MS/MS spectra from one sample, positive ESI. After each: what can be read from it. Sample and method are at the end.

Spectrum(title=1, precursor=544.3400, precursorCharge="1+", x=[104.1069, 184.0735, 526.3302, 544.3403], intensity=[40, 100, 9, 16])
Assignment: LPC 20:4, C28H50NO7P, [M+H]+; lysophosphatidylcholine by its class-specific fragments. Double-bond position and branching are not determined. It comes off at 6.7 min.
Peak formulas, by exact mass: 544.3403 = C28H51NO7P+ (precursor) | 526.3302 = C28H49NO6P+ loss of H2O | 184.0735 = C5H15NO4P+ | 104.1069 = C5H14NO+

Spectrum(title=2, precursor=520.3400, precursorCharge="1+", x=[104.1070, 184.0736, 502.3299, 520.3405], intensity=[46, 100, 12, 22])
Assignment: LPC 18:2, C26H50NO7P, [M+H]+; lysophosphatidylcholine by its class-specific fragments. It comes off at 6.9 min.
Peak formulas, by exact mass: 520.3405 = C26H51NO7P+ (precursor) | 502.3299 = C26H49NO6P+ loss of H2O | 184.0736 = C5H15NO4P+ | 104.1070 = C5H14NO+

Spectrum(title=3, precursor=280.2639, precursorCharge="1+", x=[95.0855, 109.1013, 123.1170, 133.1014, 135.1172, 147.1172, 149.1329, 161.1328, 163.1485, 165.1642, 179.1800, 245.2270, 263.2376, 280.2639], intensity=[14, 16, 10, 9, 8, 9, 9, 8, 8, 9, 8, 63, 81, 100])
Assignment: Composition C18H34NO+; not identified further. Estimated probability 0.97. It comes off at 6.8 min.
Peak formulas, by exact mass: 280.2639 = C18H34NO+ (precursor) | 263.2376 = C18H31O+ loss of NH3 | 245.2270 = C18H29+ loss of H2O + NH3 | 179.1800 = C13H23+ loss of C5H11NO | 165.1642 = C12H21+ loss of C6H13NO | 163.1485 = C12H19+ loss of C6H15NO | 149.1329 = C11H17+ loss of C7H17NO | 147.1172 = C11H15+ loss of C7H19NO | 135.1172 = C10H15+ loss of C8H19NO | 133.1014 = C10H13+ loss of C8H21NO | 123.1170 = C9H15+ loss of C9H19NO | 109.1013 = C8H13+ loss of C10H21NO | 95.0855 = C7H11+ loss of C11H23NO

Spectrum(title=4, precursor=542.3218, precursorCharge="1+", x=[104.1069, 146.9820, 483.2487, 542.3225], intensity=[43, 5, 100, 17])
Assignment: C26H50NNaO7P+; most likely C26H50NO7P as [M+Na]+. No structure assigned. Class: Glycerophospholipids. Estimated probability 0.99. It comes off at 6.9 min.
Peak formulas, by exact mass: 542.3225 = C26H50NNaO7P+ (precursor) | 483.2487 = C23H41NaO7P+ loss of C3H9N | 146.9820 = C2H5NaO4P+ | 104.1069 = C5H14NO+

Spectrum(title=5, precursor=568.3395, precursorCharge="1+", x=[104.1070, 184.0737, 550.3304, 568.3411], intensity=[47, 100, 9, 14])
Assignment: [M+H]+ of LPC 22:6, C30H50NO7P (rule-based lipid annotation). The chain is known only by its carbons and double bonds. It comes off at 6.6 min.
Peak formulas, by exact mass: 568.3411 = C30H51NO7P+ (precursor) | 550.3304 = C30H49NO6P+ loss of H2O | 184.0737 = C5H15NO4P+ | 104.1070 = C5H14NO+

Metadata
Species: Homo sapiens
Instrument: LTQ Velos ETD
This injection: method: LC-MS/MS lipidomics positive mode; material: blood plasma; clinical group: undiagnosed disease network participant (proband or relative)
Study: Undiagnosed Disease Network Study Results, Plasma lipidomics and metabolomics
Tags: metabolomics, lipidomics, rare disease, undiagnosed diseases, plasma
